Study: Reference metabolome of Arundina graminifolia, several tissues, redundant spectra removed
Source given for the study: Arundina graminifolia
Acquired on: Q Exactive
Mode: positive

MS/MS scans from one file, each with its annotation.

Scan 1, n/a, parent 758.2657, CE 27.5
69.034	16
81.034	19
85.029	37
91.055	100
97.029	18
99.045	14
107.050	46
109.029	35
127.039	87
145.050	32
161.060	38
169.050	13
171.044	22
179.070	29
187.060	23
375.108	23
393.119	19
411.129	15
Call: Likely formula C37H40O16 ([M+NH4]+, ion C37H44NO16+).
Peaks:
- 69.034 C4H5O+
- 81.034 C5H5O+
- 85.029 C4H5O2+
- 91.055 C7H7+
- 97.029 C5H5O2+
- 99.045 C5H7O2+
- 107.050 C7H7O+
- 109.029 C6H5O2+
- 127.039 C6H7O3+
- 145.050 C6H9O4+
- 161.060 C10H9O2+
- 169.050 C8H9O4+
- 171.044 C11H7O2+
- 179.070 C10H11O3+
- 187.060 C8H11O5+
- 375.108 C19H19O8+
- 393.119 C19H21O9+
- 411.129 C19H23O10+

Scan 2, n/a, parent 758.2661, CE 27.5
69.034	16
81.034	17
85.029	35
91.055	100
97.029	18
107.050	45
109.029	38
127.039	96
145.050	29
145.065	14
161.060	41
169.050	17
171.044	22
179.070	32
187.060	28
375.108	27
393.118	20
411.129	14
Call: Likely formula C37H40O16 ([M+NH4]+, ion C37H44NO16+).
Peaks:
- 69.034 C4H5O+
- 81.034 C5H5O+
- 85.029 C4H5O2+
- 91.055 C7H7+
- 97.029 C5H5O2+
- 107.050 C7H7O+
- 109.029 C6H5O2+
- 127.039 C6H7O3+
- 145.050 C6H9O4+
- 145.065 C10H9O+
- 161.060 C10H9O2+
- 169.050 C8H9O4+
- 171.044 C11H7O2+
- 179.070 C10H11O3+
- 187.060 C8H11O5+
- 375.108 C19H19O8+
- 393.118 C19H21O9+
- 411.129 C19H23O10+

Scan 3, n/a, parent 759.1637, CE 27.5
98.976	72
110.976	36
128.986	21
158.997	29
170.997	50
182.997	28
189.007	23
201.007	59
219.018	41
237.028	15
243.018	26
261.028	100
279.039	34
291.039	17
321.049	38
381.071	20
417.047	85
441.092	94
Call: Unknown.

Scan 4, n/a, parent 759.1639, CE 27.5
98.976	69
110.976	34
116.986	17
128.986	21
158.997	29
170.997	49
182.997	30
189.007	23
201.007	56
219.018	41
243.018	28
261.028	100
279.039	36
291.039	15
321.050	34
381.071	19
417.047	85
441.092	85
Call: Unknown.

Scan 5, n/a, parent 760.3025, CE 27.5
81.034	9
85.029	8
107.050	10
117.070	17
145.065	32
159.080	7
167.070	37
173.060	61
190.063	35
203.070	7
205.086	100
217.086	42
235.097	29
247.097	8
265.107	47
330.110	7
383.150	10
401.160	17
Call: [M+NH4]+, C34H46O18, COc1cc(C2OCC3C(c4cc(OC)c(OC5OC(CO)C(O)C(O)C5O)c(OC)c4)OCC23)cc(OC)c1OC1OC(CO)C(O)C(O)C1O, Eleutheroside E [level 2] No standard was run, so an isomer is possible. Belongs to Lignans, neolignans and related compounds > Lignan glycosides.
Peaks:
- 81.034 C5H5O+
- 85.029 C4H5O2+
- 107.050 C7H7O+
- 117.070 C9H9+
- 145.065 C10H9O+
- 159.080 C11H11O+
- 167.070 C9H11O3+
- 173.060 C11H9O2+
- 190.063 C11H10O3+•
- 203.070 C12H11O3+
- 205.086 C12H13O3+
- 217.086 C13H13O3+
- 235.097 C13H15O4+
- 247.097 C14H15O4+
- 265.107 C14H17O5+
- 383.150 C22H23O6+
- 401.160 C22H25O7+

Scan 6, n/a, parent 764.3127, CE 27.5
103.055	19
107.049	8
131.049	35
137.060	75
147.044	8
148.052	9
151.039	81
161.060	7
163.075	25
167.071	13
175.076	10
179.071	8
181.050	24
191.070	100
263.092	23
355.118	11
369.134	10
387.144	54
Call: Likely formula C37H46O16 ([M+NH4]+, ion C37H50NO16+). Class: Lignan glycosides.
Peaks:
- 103.055 C8H7+
- 107.049 C7H7O+
- 131.049 C9H7O+
- 137.060 C8H9O2+
- 147.044 C9H7O2+
- 151.039 C8H7O3+
- 161.060 C10H9O2+
- 163.075 C10H11O2+
- 167.071 C9H11O3+
- 175.076 C11H11O2+
- 179.071 C10H11O3+
- 181.050 C9H9O4+
- 191.070 C11H11O3+
- 263.092 C14H15O5+
- 355.118 C20H19O6+
- 369.134 C21H21O6+
- 387.144 C21H23O7+

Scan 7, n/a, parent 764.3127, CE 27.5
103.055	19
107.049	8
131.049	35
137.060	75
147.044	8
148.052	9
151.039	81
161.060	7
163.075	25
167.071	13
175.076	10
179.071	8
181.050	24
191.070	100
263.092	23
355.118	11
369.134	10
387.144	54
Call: Likely formula C37H46O16 ([M+NH4]+, ion C37H50NO16+). Class: Lignan glycosides.
Peaks:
- 103.055 C8H7+
- 107.049 C7H7O+
- 131.049 C9H7O+
- 137.060 C8H9O2+
- 147.044 C9H7O2+
- 151.039 C8H7O3+
- 161.060 C10H9O2+
- 163.075 C10H11O2+
- 167.071 C9H11O3+
- 175.076 C11H11O2+
- 179.071 C10H11O3+
- 181.050 C9H9O4+
- 191.070 C11H11O3+
- 263.092 C14H15O5+
- 355.118 C20H19O6+
- 369.134 C21H21O6+
- 387.144 C21H23O7+

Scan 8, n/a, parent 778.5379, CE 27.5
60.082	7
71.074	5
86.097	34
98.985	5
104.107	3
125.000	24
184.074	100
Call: [M+H]+ of PC 36:6, C44H76NO8P (rule-based lipid annotation).
Peaks:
- 60.082 C3H10N+
- 86.097 C5H12N+
- 98.985 H4O4P+
- 125.000 C2H6O4P+
- 184.074 C5H15NO4P+

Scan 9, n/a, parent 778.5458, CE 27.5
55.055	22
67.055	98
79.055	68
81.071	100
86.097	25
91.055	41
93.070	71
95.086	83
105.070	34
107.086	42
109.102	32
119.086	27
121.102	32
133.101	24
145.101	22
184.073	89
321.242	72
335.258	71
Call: Level 4: C44H76NO10+.
Peaks:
- 55.055 C4H7+
- 67.055 C5H7+
- 79.055 C6H7+
- 81.071 C6H9+
- 86.097 C5H12N+
- 91.055 C7H7+
- 93.070 C7H9+
- 95.086 C7H11+
- 105.070 C8H9+
- 107.086 C8H11+
- 109.102 C8H13+
- 119.086 C9H11+
- 121.102 C9H13+
- 133.101 C10H13+
- 145.101 C11H13+
- 184.073 C9H12O4+•
- 321.242 C20H33O3+
- 335.258 C21H35O3+

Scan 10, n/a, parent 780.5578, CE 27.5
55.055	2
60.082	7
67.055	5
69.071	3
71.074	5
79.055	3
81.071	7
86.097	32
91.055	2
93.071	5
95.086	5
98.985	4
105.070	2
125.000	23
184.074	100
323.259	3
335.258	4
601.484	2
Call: Ion formula C44H79NO8P+; adduct and structure open. Class: Glycerophospholipids.
Peaks:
- 60.082 C3H10N+
- 67.055 C5H7+
- 81.071 C6H9+
- 86.097 C5H12N+
- 93.071 C7H9+
- 95.086 C7H11+
- 98.985 H4O4P+
- 125.000 C2H6O4P+
- 184.074 C5H15NO4P+

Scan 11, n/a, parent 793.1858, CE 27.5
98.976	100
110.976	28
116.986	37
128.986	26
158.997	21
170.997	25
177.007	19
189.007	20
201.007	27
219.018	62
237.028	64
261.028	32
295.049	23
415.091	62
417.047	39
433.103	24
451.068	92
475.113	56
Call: No annotation.

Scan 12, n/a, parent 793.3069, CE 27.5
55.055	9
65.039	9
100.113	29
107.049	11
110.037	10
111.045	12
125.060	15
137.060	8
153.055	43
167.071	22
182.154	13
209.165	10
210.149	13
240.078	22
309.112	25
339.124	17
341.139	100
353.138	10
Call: Ion formula C42H49O15+; adduct and structure open.
Peaks:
- 55.055 C4H7+
- 65.039 C5H5+
- 107.049 C7H7O+
- 110.037 C6H6O2+•
- 111.045 C6H7O2+
- 125.060 C7H9O2+
- 137.060 C8H9O2+
- 153.055 C8H9O3+
- 167.071 C9H11O3+
- 240.078 C15H12O3+•
- 339.124 C20H19O5+
- 341.139 C20H21O5+
- 353.138 C21H21O5+

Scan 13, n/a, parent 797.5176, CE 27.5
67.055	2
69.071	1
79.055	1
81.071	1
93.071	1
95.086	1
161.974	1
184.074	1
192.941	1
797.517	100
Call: Unassigned.

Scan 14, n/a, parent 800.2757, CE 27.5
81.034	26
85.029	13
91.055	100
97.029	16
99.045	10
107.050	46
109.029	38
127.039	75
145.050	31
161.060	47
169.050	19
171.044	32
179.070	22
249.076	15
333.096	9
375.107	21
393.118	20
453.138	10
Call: Likely formula C39H42O17 ([M+NH4]+, ion C39H46NO17+). Class: Carboxylic acids and derivatives.
Peaks:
- 81.034 C5H5O+
- 85.029 C4H5O2+
- 91.055 C7H7+
- 97.029 C5H5O2+
- 99.045 C5H7O2+
- 107.050 C7H7O+
- 109.029 C6H5O2+
- 127.039 C6H7O3+
- 145.050 C6H9O4+
- 161.060 C10H9O2+
- 169.050 C8H9O4+
- 171.044 C11H7O2+
- 179.070 C10H11O3+
- 249.076 C13H13O5+
- 375.107 C19H19O8+
- 393.118 C19H21O9+

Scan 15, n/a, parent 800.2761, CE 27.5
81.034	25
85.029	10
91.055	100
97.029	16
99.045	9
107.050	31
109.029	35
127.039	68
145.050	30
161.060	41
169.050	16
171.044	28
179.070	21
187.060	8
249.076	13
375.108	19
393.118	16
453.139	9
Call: Likely formula C39H42O17 ([M+NH4]+, ion C39H46NO17+). Class: Carboxylic acids and derivatives.
Peaks:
- 81.034 C5H5O+
- 85.029 C4H5O2+
- 91.055 C7H7+
- 97.029 C5H5O2+
- 99.045 C5H7O2+
- 107.050 C7H7O+
- 109.029 C6H5O2+
- 127.039 C6H7O3+
- 145.050 C6H9O4+
- 161.060 C10H9O2+
- 169.050 C8H9O4+
- 171.044 C11H7O2+
- 179.070 C10H11O3+
- 187.060 C8H11O5+
- 249.076 C13H13O5+
- 375.108 C19H19O8+
- 393.118 C19H21O9+
- 453.139 C21H25O11+

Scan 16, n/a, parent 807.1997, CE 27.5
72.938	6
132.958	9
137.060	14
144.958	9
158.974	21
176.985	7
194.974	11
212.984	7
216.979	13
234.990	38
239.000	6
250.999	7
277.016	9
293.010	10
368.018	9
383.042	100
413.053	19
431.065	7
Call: Unassigned.

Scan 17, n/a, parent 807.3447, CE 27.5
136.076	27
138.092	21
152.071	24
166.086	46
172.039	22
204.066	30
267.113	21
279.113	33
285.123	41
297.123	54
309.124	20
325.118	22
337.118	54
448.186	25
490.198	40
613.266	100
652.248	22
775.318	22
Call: Likely formula C41H50N4O13 ([M+H]+, ion C41H51N4O13+). Class: Tetrapyrroles and derivatives.
Possible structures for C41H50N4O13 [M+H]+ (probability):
- 0.47 C=CC1=C(C)C(Cc2[nH]c(C3c4[nH]c(Cc5[nH]c(C=O)c(C)c5CCOC5OC(CO)C(O)C(O)C5O)c(C)c4C(=O)C3C(=O)OC)c(CCC(=O)O)c2C)NC1=O
- 0.53 something else
Peaks:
- 136.076 C8H10NO+
- 138.092 C8H12NO+
- 152.071 C8H10NO2+
- 166.086 C9H12NO2+
- 172.039 C10H6NO2+
- 204.066 C11H10NO3+
- 267.113 C16H15N2O2+
- 279.113 C17H15N2O2+
- 285.123 C16H17N2O3+
- 297.123 C17H17N2O3+
- 309.124 C18H17N2O3+
- 325.118 C18H17N2O4+
- 337.118 C19H17N2O4+
- 448.186 C22H28N2O8+•
- 490.198 C27H28N3O6+
- 775.318 C40H47N4O12+

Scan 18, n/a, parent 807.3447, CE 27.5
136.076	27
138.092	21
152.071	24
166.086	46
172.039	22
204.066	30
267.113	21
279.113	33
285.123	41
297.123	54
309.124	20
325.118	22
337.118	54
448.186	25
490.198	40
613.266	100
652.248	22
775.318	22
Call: Likely formula C41H50N4O13 ([M+H]+, ion C41H51N4O13+). Class: Tetrapyrroles and derivatives.
Possible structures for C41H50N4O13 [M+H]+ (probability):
- 0.47 C=CC1=C(C)C(Cc2[nH]c(C3c4[nH]c(Cc5[nH]c(C=O)c(C)c5CCOC5OC(CO)C(O)C(O)C5O)c(C)c4C(=O)C3C(=O)OC)c(CCC(=O)O)c2C)NC1=O
- 0.53 something else
Peaks:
- 136.076 C8H10NO+
- 138.092 C8H12NO+
- 152.071 C8H10NO2+
- 166.086 C9H12NO2+
- 172.039 C10H6NO2+
- 204.066 C11H10NO3+
- 267.113 C16H15N2O2+
- 279.113 C17H15N2O2+
- 285.123 C16H17N2O3+
- 297.123 C17H17N2O3+
- 309.124 C18H17N2O3+
- 325.118 C18H17N2O4+
- 337.118 C19H17N2O4+
- 448.186 C22H28N2O8+•
- 490.198 C27H28N3O6+
- 775.318 C40H47N4O12+

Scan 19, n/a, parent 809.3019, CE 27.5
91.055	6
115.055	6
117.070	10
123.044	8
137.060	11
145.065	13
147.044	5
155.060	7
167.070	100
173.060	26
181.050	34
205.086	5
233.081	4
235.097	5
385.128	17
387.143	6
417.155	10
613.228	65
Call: Likely formula C42H48O16 ([M+H]+, ion C42H49O16+).
Peaks:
- 91.055 C7H7+
- 115.055 C9H7+
- 117.070 C9H9+
- 123.044 C7H7O2+
- 137.060 C8H9O2+
- 145.065 C10H9O+
- 147.044 C9H7O2+
- 167.070 C9H11O3+
- 173.060 C11H9O2+
- 181.050 C9H9O4+
- 205.086 C12H13O3+
- 233.081 C13H13O4+
- 235.097 C13H15O4+
- 385.128 C21H21O7+
- 417.155 C22H25O8+
- 613.228 C32H37O12+

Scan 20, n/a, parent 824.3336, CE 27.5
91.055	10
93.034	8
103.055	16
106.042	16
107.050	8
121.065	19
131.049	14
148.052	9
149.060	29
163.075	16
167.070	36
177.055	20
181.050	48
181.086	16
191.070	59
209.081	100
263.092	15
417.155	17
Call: Likely formula C39H50O18 ([M+NH4]+, ion C39H54NO18+). Class: Lignan glycosides.
Peaks:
- 91.055 C7H7+
- 93.034 C6H5O+
- 103.055 C8H7+
- 106.042 C7H6O+•
- 107.050 C7H7O+
- 121.065 C8H9O+
- 131.049 C9H7O+
- 149.060 C9H9O2+
- 163.075 C10H11O2+
- 167.070 C9H11O3+
- 177.055 C10H9O3+
- 181.050 C9H9O4+
- 181.086 C10H13O3+
- 191.070 C11H11O3+
- 209.081 C11H13O4+
- 263.092 C14H15O5+
- 417.155 C22H25O8+

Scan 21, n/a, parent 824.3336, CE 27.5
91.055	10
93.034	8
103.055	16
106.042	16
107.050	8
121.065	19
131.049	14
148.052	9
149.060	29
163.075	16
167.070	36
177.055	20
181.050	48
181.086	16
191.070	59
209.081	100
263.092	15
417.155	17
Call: Likely formula C39H50O18 ([M+NH4]+, ion C39H54NO18+). Class: Lignan glycosides.
Possible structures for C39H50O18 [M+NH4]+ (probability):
- 0.09 COc1cc(C2OCC3C(c4cc(OC)c(OC(CO)C(O)c5cc(OC)c(OC6OC(CO)C(O)C(O)C6O)c(OC)c5)c(OC)c4)OCC23)cc(OC)c1O
- 0.07 COc1cc(C(O)C(CO)Oc2c(OC)cc(C3OCC4C(c5cc(OC)c(OC6OC(CO)C(O)C(O)C6O)c(OC)c5)OCC34)cc2OC)cc(OC)c1O
- 0.84 something else
Peaks:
- 91.055 C7H7+
- 93.034 C6H5O+
- 103.055 C8H7+
- 106.042 C7H6O+•
- 107.050 C7H7O+
- 121.065 C8H9O+
- 131.049 C9H7O+
- 149.060 C9H9O2+
- 163.075 C10H11O2+
- 167.070 C9H11O3+
- 177.055 C10H9O3+
- 181.050 C9H9O4+
- 181.086 C10H13O3+
- 191.070 C11H11O3+
- 209.081 C11H13O4+
- 263.092 C14H15O5+
- 417.155 C22H25O8+

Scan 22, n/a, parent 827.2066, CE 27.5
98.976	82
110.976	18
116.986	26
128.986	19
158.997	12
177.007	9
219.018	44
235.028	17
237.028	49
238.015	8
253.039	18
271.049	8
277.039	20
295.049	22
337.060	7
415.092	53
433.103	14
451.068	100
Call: Unassigned.

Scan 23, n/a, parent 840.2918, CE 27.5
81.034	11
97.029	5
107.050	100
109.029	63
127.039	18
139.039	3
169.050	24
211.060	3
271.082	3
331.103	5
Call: Likely formula C38H46O20 ([M+NH4]+, ion C38H50NO20+).
Possible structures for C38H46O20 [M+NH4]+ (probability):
- 0.11 CC(=O)OCC1OC(Oc2ccc(COC(=O)C(CC(=O)O)(Cc3ccccc3)OC3OC(COC(C)=O)C(OC(C)=O)C(O)C3OC(C)=O)cc2)C(O)C(O)C1O
- 0.89 something else
Peaks:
- 81.034 C5H5O+
- 97.029 C5H5O2+
- 107.050 C7H7O+
- 109.029 C6H5O2+
- 127.039 C6H7O3+
- 169.050 C8H9O4+
- 331.103 C14H19O9+

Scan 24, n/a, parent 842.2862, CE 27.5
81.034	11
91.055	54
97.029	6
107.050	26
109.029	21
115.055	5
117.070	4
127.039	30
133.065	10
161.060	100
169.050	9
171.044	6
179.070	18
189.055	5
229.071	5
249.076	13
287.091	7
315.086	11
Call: Likely formula C41H44O18 ([M+NH4]+, ion C41H48NO18+).
Peaks:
- 81.034 C5H5O+
- 91.055 C7H7+
- 97.029 C5H5O2+
- 107.050 C7H7O+
- 109.029 C6H5O2+
- 115.055 C9H7+
- 127.039 C6H7O3+
- 133.065 C9H9O+
- 161.060 C10H9O2+
- 169.050 C8H9O4+
- 171.044 C11H7O2+
- 179.070 C10H11O3+
- 189.055 C11H9O3+
- 229.071 C10H13O6+
- 249.076 C13H13O5+
- 287.091 C16H15O5+

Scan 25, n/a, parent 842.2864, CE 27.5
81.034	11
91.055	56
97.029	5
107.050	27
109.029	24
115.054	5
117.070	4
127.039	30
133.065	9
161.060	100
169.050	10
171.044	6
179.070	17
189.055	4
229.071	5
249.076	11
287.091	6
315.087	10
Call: Likely formula C41H44O18 ([M+NH4]+, ion C41H48NO18+).
Peaks:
- 81.034 C5H5O+
- 91.055 C7H7+
- 97.029 C5H5O2+
- 107.050 C7H7O+
- 109.029 C6H5O2+
- 115.054 C9H7+
- 127.039 C6H7O3+
- 133.065 C9H9O+
- 161.060 C10H9O2+
- 169.050 C8H9O4+
- 171.044 C11H7O2+
- 179.070 C10H11O3+
- 189.055 C11H9O3+
- 229.071 C10H13O6+
- 249.076 C13H13O5+
- 287.091 C16H15O5+
- 315.087 C17H15O6+

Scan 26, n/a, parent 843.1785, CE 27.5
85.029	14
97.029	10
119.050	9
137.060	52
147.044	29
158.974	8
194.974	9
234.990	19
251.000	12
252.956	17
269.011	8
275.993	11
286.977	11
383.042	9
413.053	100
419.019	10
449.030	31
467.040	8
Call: Not annotated.

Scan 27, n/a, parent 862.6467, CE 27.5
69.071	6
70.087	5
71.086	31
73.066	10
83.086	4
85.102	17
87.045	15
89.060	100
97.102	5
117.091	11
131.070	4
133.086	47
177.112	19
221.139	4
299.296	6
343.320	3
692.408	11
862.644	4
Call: Likely formula C43H88O15 ([M+NH4]+, ion C43H92NO15+). Class: Organooxygen compounds.
Possible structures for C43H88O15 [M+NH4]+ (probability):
- 0.30 CCCCCCCCCCCCCCCOCCOCCOCCOCCOCCOCCOCCOCCOCCOCCOCCOCCOCCOCCO
- 0.70 something else
Peaks:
- 69.071 C5H9+
- 71.086 C5H11+
- 73.066 C4H9O+
- 85.102 C6H13+
- 87.045 C4H7O2+
- 89.060 C4H9O2+
- 97.102 C7H13+
- 117.091 C6H13O2+
- 133.086 C6H13O3+
- 177.112 C8H17O4+
- 299.296 C19H39O2+
- 862.644 C43H92NO15+ (precursor)

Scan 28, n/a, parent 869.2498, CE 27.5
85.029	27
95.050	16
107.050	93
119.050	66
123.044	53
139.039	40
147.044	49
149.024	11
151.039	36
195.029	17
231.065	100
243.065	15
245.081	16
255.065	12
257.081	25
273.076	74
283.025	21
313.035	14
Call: Likely formula C42H44O20 ([M+H]+, ion C42H45O20+).
Peaks:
- 85.029 C4H5O2+
- 95.050 C6H7O+
- 107.050 C7H7O+
- 119.050 C8H7O+
- 123.044 C7H7O2+
- 139.039 C7H7O3+
- 147.044 C9H7O2+
- 149.024 C8H5O3+
- 151.039 C8H7O3+
- 195.029 C9H7O5+
- 231.065 C13H11O4+
- 243.065 C14H11O4+
- 245.081 C14H13O4+
- 255.065 C15H11O4+
- 257.081 C15H13O4+
- 273.076 C15H13O5+
- 313.035 C16H9O7+

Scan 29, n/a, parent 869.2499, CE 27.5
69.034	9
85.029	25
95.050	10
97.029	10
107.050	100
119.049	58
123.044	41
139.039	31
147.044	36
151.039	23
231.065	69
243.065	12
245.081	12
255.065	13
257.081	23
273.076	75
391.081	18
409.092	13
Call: Ion formula C42H45O20+; adduct and structure open.
Peaks:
- 69.034 C4H5O+
- 85.029 C4H5O2+
- 95.050 C6H7O+
- 97.029 C5H5O2+
- 107.050 C7H7O+
- 119.049 C8H7O+
- 123.044 C7H7O2+
- 139.039 C7H7O3+
- 147.044 C9H7O2+
- 151.039 C8H7O3+
- 231.065 C13H11O4+
- 243.065 C14H11O4+
- 245.081 C14H13O4+
- 255.065 C15H11O4+
- 257.081 C15H13O4+
- 273.076 C15H13O5+
- 409.092 C22H17O8+
